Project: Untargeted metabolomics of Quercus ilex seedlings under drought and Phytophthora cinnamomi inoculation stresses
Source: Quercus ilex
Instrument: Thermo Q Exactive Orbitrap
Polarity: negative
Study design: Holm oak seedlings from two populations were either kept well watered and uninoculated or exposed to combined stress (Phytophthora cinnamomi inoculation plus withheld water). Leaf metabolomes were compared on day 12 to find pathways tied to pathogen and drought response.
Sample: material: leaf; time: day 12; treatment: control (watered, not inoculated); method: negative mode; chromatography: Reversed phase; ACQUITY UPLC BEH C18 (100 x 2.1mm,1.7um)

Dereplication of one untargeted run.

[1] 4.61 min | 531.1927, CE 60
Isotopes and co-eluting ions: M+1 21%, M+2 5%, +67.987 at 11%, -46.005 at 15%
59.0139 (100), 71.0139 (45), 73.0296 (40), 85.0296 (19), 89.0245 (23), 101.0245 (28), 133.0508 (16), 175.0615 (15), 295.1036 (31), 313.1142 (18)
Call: The ion is C20H35O16-.
Annotated peaks: m/z 313.1142 C11H21O10-; m/z 295.1036 C11H19O9-; m/z 175.0615 C7H11O5-; m/z 133.0508 C5H9O4-; m/z 101.0245 C4H5O3-; m/z 89.0245 C3H5O3-; m/z 85.0296 C4H5O2-; m/z 73.0296 C3H5O2-; m/z 71.0139 C3H3O2-; m/z 59.0139 C2H3O2-

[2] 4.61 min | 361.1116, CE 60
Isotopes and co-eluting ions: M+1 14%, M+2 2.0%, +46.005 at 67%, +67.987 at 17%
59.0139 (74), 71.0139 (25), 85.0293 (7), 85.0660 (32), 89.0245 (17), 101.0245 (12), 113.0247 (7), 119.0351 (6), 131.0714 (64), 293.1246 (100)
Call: C13H22NaO10-; most likely C12H22O8 as [M-H+HCOONa]-. No structure assigned. Another ion of the same compound would help confirm this.
Annotated peaks: m/z 293.1246 C12H21O8- (loss of CHNaO2); m/z 131.0714 C6H11O3-; m/z 119.0351 C4H7O4-; m/z 113.0247 C5H5O3-; m/z 101.0245 C4H5O3-; m/z 89.0245 C3H5O3-; m/z 85.0660 C5H9O-; m/z 85.0293 C4H5O2-; m/z 71.0139 C3H3O2-; m/z 59.0139 C2H3O2-

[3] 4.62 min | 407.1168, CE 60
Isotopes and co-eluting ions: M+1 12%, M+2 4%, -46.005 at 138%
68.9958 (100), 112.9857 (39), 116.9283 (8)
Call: The ion is C14H22F3O10-. Another ion of the same compound would help confirm this.
Annotated peaks: m/z 112.9857 C2F3O2-; m/z 68.9958 CF3-

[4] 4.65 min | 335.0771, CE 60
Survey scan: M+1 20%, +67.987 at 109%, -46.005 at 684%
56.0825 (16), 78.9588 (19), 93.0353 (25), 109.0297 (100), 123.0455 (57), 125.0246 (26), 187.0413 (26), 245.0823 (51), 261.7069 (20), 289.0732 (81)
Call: The ion is C16H15O8-. Likely class: Flavonoids.
Annotated peaks: m/z 245.0823 C14H13O4- (loss of C2H2O4); m/z 125.0246 C6H5O3-; m/z 123.0455 C7H7O2-; m/z 109.0297 C6H5O2-; m/z 93.0353 C6H5O-

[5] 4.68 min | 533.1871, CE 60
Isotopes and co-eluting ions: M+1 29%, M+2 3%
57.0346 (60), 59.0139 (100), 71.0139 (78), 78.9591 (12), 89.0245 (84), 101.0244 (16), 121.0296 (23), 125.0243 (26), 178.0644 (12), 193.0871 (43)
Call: Level 3: related to the [M+HCOO]- ion of 2-(4-Hydroxy-3-methoxyphenoxy)-6-[(3,4,5-trihydroxyoxan-2-yl)oxymethyl]oxane-3,4,5-triol, COc1cc(OC2OC(COC3OCC(O)C(O)C3O)C(O)C(O)C2O)ccc1O, with +C4H6 (+54.0470 Da). (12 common, 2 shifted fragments) Likely C22H32O12, observed as [M+HCOO]-. The link is tentative.
Annotated peaks: m/z 193.0871 C11H13O3-; m/z 178.0644 C10H10O3-•; m/z 125.0243 C6H5O3-; m/z 101.0244 C4H5O3-; m/z 89.0245 C3H5O3-; m/z 71.0139 C3H3O2-; m/z 59.0139 C2H3O2-; m/z 57.0346 C3H5O-

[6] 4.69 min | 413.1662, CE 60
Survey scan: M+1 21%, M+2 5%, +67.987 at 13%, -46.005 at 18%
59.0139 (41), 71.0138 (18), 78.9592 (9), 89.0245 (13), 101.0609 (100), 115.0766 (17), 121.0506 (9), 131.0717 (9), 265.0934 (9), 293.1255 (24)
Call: Ion formula probably C16H29O12-.
Annotated peaks: m/z 265.0934 C10H17O8-; m/z 131.0717 C6H11O3-; m/z 121.0506 C4H9O4-; m/z 115.0766 C6H11O2-; m/z 101.0609 C5H9O2-; m/z 89.0245 C3H5O3-; m/z 71.0138 C3H3O2-; m/z 59.0139 C2H3O2-

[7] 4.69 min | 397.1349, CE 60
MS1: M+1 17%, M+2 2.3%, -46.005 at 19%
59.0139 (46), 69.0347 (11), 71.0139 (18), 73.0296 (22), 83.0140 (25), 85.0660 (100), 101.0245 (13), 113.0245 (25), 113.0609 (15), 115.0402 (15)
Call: The ion is C15H25O12-.
Annotated peaks: m/z 115.0402 C5H7O3-; m/z 113.0609 C6H9O2-; m/z 113.0245 C5H5O3-; m/z 101.0245 C4H5O3-; m/z 85.0660 C5H9O-; m/z 83.0140 C4H3O2-; m/z 73.0296 C3H5O2-; m/z 71.0139 C3H3O2-; m/z 69.0347 C4H5O-; m/z 59.0139 C2H3O2-

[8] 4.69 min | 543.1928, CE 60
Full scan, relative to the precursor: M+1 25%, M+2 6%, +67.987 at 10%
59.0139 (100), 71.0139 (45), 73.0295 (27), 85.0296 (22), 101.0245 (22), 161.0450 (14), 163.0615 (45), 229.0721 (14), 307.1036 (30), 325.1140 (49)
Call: The ion is C21H35O16-. Likely class: Organooxygen compounds.
Annotated peaks: m/z 325.1140 C12H21O10-; m/z 307.1036 C12H19O9-; m/z 229.0721 C10H13O6-; m/z 163.0615 C6H11O5-; m/z 161.0450 C6H9O5-; m/z 101.0245 C4H5O3-; m/z 85.0296 C4H5O2-; m/z 73.0295 C3H5O2-; m/z 71.0139 C3H3O2-; m/z 59.0139 C2H3O2-

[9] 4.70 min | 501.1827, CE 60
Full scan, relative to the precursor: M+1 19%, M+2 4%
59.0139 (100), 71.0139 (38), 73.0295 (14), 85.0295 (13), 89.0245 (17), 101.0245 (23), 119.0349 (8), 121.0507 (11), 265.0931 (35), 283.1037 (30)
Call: The ion is C19H33O15-.
Annotated peaks: m/z 283.1037 C10H19O9-; m/z 265.0931 C10H17O8-; m/z 121.0507 C4H9O4-; m/z 119.0349 C4H7O4-; m/z 101.0245 C4H5O3-; m/z 89.0245 C3H5O3-; m/z 85.0295 C4H5O2-; m/z 73.0295 C3H5O2-; m/z 71.0139 C3H3O2-; m/z 59.0139 C2H3O2-

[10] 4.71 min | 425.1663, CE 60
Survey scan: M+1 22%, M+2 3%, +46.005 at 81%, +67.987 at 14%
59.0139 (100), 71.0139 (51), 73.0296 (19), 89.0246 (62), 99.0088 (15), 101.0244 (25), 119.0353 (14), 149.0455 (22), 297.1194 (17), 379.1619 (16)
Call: The ion is C17H29O12-.
Annotated peaks: m/z 379.1619 C16H27O10- (loss of CH2O2); m/z 297.1194 C11H21O9-; m/z 149.0455 C5H9O5-; m/z 119.0353 C4H7O4-; m/z 101.0244 C4H5O3-; m/z 99.0088 C4H3O3-; m/z 89.0246 C3H5O3-; m/z 73.0296 C3H5O2-; m/z 71.0139 C3H3O2-; m/z 59.0139 C2H3O2-

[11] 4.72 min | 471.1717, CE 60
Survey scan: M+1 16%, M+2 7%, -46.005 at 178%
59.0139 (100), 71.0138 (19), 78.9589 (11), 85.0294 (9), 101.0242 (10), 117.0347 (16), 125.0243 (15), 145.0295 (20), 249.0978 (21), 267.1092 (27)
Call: The ion is C18H31O14-. Another ion of the same compound would help confirm this.
Annotated peaks: m/z 267.1092 C10H19O8-; m/z 249.0978 C10H17O7-; m/z 145.0295 C9H5O2-; m/z 125.0243 C6H5O3-; m/z 117.0347 C8H5O-; m/z 101.0242 C4H5O3-; m/z 85.0294 C4H5O2-; m/z 71.0138 C3H3O2-; m/z 59.0139 C2H3O2-

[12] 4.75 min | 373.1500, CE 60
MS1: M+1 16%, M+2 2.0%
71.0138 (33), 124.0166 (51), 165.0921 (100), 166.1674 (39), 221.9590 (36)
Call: The ion is C17H25O9-.
Candidates for C16H24O7 [M+HCOO]-, with the chance of each: CC(O)CCc1ccc(OC2OC(CO)C(O)C(O)C2O)cc1, p=0.13; none of these, p=0.87
Annotated peaks: m/z 165.0921 C10H13O2-; m/z 124.0166 C6H4O3-•; m/z 71.0138 C3H3O2-

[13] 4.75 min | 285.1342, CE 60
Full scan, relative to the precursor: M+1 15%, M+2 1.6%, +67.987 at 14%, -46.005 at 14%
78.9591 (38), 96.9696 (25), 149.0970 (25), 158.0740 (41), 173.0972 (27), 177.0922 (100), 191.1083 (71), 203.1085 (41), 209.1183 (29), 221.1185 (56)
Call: The ion is C14H21O6-.
Annotated peaks: m/z 221.1185 C13H17O3- (loss of CH2O2 + H2O); m/z 209.1183 C12H17O3- (loss of C2H4O3); m/z 203.1085 C13H15O2- (loss of CH6O4); m/z 191.1083 C12H15O2- (loss of C2H6O4); m/z 177.0922 C11H13O2-; m/z 173.0972 C12H13O-; m/z 158.0740 C11H10O-•; m/z 149.0970 C10H13O-

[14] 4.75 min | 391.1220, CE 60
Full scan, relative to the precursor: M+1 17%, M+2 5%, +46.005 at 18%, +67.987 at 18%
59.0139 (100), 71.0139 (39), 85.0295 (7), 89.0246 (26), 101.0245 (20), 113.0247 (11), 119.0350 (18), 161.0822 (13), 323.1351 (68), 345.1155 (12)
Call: The ion is C14H24NaO11-. Another ion of the same compound would help confirm this.
Annotated peaks: m/z 323.1351 C13H23O9- (loss of CHNaO2); m/z 161.0822 C7H13O4-; m/z 119.0350 C4H7O4-; m/z 113.0247 C5H5O3-; m/z 101.0245 C4H5O3-; m/z 89.0246 C3H5O3-; m/z 85.0295 C4H5O2-; m/z 71.0139 C3H3O2-; m/z 59.0139 C2H3O2-

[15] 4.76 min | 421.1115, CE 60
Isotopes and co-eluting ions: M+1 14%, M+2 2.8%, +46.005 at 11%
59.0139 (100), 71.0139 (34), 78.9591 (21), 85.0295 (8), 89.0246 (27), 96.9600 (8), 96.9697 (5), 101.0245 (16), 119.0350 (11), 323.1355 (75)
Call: C13H26O13P- fits the precursor and fragments; [M-H]- of C13H27O13P. Structure not assigned.
Annotated peaks: m/z 323.1355 C13H23O9- (loss of H3PO4); m/z 119.0350 C4H7O4-; m/z 101.0245 C4H5O3-; m/z 96.9697 H2O4P-; m/z 89.0246 C3H5O3-; m/z 85.0295 C4H5O2-; m/z 78.9591 O3P-; m/z 71.0139 C3H3O2-; m/z 59.0139 C2H3O2-

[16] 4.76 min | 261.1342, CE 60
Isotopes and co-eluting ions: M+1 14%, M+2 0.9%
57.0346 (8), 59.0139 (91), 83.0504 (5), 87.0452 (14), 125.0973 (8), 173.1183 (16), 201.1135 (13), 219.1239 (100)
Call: The ion is C12H21O6-.
Annotated peaks: m/z 219.1239 C10H19O5- (loss of C2H2O); m/z 201.1135 C10H17O4- (loss of C2H4O2); m/z 173.1183 C9H17O3- (loss of C3H4O3); m/z 125.0973 C8H13O-; m/z 87.0452 C4H7O2-; m/z 83.0504 C5H7O-; m/z 59.0139 C2H3O2-; m/z 57.0346 C3H5O-

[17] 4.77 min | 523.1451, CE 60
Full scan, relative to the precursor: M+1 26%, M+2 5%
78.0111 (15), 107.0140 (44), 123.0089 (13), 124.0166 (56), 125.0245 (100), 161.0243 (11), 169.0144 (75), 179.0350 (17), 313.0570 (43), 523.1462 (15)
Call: Level 3: related to the [M-H]- ion of ginnalin A, O=C(OCC1OCC(OC(=O)c2cc(O)c(O)c(O)c2)C(O)C1O)c1cc(O)c(O)c(O)c1, with +C4H8 (+56.0626 Da). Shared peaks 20, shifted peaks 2. Likely C24H28O13, observed as [M-H]-. Treat the relationship as a lead only.
Annotated peaks: m/z 523.1462 C24H27O13- (precursor); m/z 169.0144 C7H5O5-; m/z 125.0245 C6H5O3-; m/z 124.0166 C6H4O3-•

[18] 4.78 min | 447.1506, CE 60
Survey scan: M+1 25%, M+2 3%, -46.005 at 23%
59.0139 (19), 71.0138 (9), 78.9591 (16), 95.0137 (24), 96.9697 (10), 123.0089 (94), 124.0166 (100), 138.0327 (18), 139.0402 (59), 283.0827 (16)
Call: The ion is C19H27O12-. Likely class: Organooxygen compounds.
Annotated peaks: m/z 283.0827 C13H15O7-; m/z 139.0402 C7H7O3-; m/z 138.0327 C7H6O3-•; m/z 124.0166 C6H4O3-•; m/z 95.0137 C5H3O2-; m/z 71.0138 C3H3O2-; m/z 59.0139 C2H3O2-

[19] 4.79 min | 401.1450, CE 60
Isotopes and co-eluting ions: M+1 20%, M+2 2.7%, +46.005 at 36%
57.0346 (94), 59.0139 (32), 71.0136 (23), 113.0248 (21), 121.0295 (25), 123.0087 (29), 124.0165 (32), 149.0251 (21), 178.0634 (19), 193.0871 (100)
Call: C18H25O10-; most likely C17H24O8 as [M+HCOO]-. No structure assigned.
Candidates for C17H24O8 [M+HCOO]-, with the chance of each: Zingerone I(2)-glucopyranoside, COc1cc(CCC(C)=O)ccc1OC1OC(CO)C(O)C(O)C1O, p=0.41; COc1cc(CCC(=O)CC2OC(CO)C(O)C(O)C2O)ccc1O, p=0.03; none of these, p=0.56
Annotated peaks: m/z 193.0871 C11H13O3-; m/z 178.0634 C10H10O3-•; m/z 149.0251 C8H5O3-; m/z 124.0165 C6H4O3-•; m/z 121.0295 C7H5O2-; m/z 113.0248 C5H5O3-; m/z 71.0136 C3H3O2-; m/z 59.0139 C2H3O2-; m/z 57.0346 C3H5O-

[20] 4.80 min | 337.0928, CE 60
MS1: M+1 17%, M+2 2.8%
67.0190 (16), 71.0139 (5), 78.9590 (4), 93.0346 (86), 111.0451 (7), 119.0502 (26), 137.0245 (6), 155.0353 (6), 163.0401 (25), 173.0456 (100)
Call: [M-H]-, C16H18O8, Oc1ccc(C=CC(=O)OC2C(O)CC(O)(C(=O)O)CC2O)cc1, 4-P-Coumaroylquinic acid [level 2] Isomers are not excluded. Class: Organooxygen compounds.
Annotated peaks: m/z 173.0456 C7H9O5- from *C1C(O)CC(O)(C(=O)O)CC1O; m/z 163.0401 C9H7O3- coumarate; m/z 155.0353 C7H7O4-; m/z 137.0245 C7H5O3-; m/z 119.0502 C8H7O- from *C=Cc1ccc(O)cc1; m/z 111.0451 C6H7O2-; m/z 93.0346 C6H5O- from *c1ccc(O)cc1; m/z 71.0139 C3H3O2-; m/z 67.0190 C4H3O-

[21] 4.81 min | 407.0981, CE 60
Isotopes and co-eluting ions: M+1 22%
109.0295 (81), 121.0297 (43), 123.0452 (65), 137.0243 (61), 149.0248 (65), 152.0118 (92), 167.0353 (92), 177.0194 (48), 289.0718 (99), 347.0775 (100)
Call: The ion is C19H19O10-.
Annotated peaks: m/z 347.0775 C17H15O8- (loss of C2H4O2); m/z 289.0718 C15H13O6-; m/z 177.0194 C9H5O4-; m/z 167.0353 C8H7O4-; m/z 152.0118 C7H4O4-•; m/z 149.0248 C8H5O3-; m/z 137.0243 C7H5O3-; m/z 123.0452 C7H7O2-; m/z 121.0297 C7H5O2-; m/z 109.0295 C6H5O2-

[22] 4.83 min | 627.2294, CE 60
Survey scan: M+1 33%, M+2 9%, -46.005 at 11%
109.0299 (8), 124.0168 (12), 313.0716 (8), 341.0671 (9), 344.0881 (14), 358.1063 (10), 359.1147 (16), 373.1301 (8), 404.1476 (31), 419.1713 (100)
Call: The ion is C29H39O15-. Likely class: Lignan glycosides.
Annotated peaks: m/z 419.1713 C22H27O8-; m/z 404.1476 C21H24O8-•; m/z 373.1301 C20H21O7-; m/z 359.1147 C19H19O7-; m/z 358.1063 C19H18O7-•; m/z 341.0671 C18H13O7-; m/z 313.0716 C17H13O6-; m/z 124.0168 C6H4O3-•; m/z 109.0299 C6H5O2-

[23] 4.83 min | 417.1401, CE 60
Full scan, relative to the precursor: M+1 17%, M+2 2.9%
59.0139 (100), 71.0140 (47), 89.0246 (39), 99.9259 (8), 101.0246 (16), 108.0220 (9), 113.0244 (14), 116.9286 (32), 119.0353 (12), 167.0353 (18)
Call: The ion is C18H25O11-.
Annotated peaks: m/z 167.0353 C8H7O4-; m/z 119.0353 C4H7O4-; m/z 113.0244 C5H5O3-; m/z 101.0246 C4H5O3-; m/z 89.0246 C3H5O3-; m/z 71.0140 C3H3O2-; m/z 59.0139 C2H3O2-

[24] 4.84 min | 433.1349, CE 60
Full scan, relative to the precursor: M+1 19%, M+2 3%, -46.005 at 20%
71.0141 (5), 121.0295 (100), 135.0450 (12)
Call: The ion is C18H25O12-.
Annotated peaks: m/z 135.0450 C8H7O2-; m/z 121.0295 C7H5O2-; m/z 71.0141 C3H3O2-

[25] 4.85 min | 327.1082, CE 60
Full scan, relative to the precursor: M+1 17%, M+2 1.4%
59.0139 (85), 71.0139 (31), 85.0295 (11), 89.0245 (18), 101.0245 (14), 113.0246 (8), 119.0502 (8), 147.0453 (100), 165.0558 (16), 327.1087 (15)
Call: The ion is C15H19O8-.
Annotated peaks: m/z 327.1087 C15H19O8- (precursor); m/z 165.0558 C9H9O3-; m/z 147.0453 C9H7O2-; m/z 119.0502 C8H7O-; m/z 113.0246 C5H5O3-; m/z 101.0245 C4H5O3-; m/z 89.0245 C3H5O3-; m/z 85.0295 C4H5O2-; m/z 71.0139 C3H3O2-; m/z 59.0139 C2H3O2-

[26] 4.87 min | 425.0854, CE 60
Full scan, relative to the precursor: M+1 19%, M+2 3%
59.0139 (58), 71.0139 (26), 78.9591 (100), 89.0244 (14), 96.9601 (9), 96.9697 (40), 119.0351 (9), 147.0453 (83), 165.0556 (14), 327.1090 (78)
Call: Ion C15H22O12P-; neutral C15H23O12P, RDBE 5; structure open.
Annotated peaks: m/z 327.1090 C15H19O8- (loss of H3PO4); m/z 165.0556 C9H9O3-; m/z 147.0453 C9H7O2-; m/z 119.0351 C4H7O4-; m/z 96.9697 H2O4P-; m/z 89.0244 C3H5O3-; m/z 78.9591 O3P-; m/z 71.0139 C3H3O2-; m/z 59.0139 C2H3O2-

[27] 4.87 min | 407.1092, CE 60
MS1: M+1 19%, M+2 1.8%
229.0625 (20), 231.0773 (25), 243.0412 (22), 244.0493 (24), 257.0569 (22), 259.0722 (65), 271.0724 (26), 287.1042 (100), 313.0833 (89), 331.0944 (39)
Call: C18H19N2O9-; most likely C18H20N2O9 as [M-H]-. No structure assigned.
Annotated peaks: m/z 331.0944 C16H15N2O6- (loss of C2H4O3); m/z 313.0833 C16H13N2O5- (loss of C2H6O4); m/z 287.1042 C15H15N2O4-; m/z 271.0724 C14H11N2O4-; m/z 259.0722 C13H11N2O4-; m/z 257.0569 C13H9N2O4-; m/z 244.0493 C12H8N2O4-•; m/z 243.0412 C12H7N2O4-; m/z 231.0773 C12H11N2O3-; m/z 229.0625 C12H9N2O3-

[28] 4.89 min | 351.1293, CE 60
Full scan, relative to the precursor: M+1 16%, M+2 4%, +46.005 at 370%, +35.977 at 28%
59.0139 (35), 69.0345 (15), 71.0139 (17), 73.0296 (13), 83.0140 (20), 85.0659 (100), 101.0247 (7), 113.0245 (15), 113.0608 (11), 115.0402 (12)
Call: C14H23O10-; most likely C14H24O10 as [M-H]-. No structure assigned.
Annotated peaks: m/z 115.0402 C5H7O3-; m/z 113.0608 C6H9O2-; m/z 113.0245 C5H5O3-; m/z 101.0247 C4H5O3-; m/z 85.0659 C5H9O-; m/z 83.0140 C4H3O2-; m/z 73.0296 C3H5O2-; m/z 71.0139 C3H3O2-; m/z 69.0345 C4H5O-; m/z 59.0139 C2H3O2-

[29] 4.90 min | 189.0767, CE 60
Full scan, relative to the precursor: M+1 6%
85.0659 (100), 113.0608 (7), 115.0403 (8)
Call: C8H13O5-; most likely C8H14O5 as [M-H]-. No structure assigned.
Candidates for C8H14O5 [M-H]-, with the chance of each: 3-hydroxy-3-methoxycarbonyl-4-methylpentanoic acid, COC(=O)C(O)(CC(=O)O)C(C)C, p=0.26; COC(=O)CC(O)(C(=O)O)C(C)C (in silico), p=0.04; CCCC(O)(CC(=O)O)C(=O)OC (in silico), p=0.03; none of these, p=0.67
Annotated peaks: m/z 115.0403 C5H7O3- (loss of C3H6O2); m/z 113.0608 C6H9O2- (loss of C2H4O3); m/z 85.0659 C5H9O-

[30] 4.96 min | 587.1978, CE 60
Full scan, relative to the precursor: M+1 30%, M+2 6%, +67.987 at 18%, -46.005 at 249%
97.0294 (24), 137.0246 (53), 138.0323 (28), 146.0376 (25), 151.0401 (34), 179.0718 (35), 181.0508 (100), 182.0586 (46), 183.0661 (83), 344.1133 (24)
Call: The ion is C26H35O15-. Likely class: Lignan glycosides.
Annotated peaks: m/z 183.0661 C9H11O4-; m/z 182.0586 C9H10O4-•; m/z 181.0508 C9H9O4-; m/z 179.0718 C10H11O3-; m/z 151.0401 C8H7O3-; m/z 146.0376 C9H6O2-•; m/z 138.0323 C7H6O3-•; m/z 137.0246 C7H5O3-; m/z 97.0294 C5H5O2-
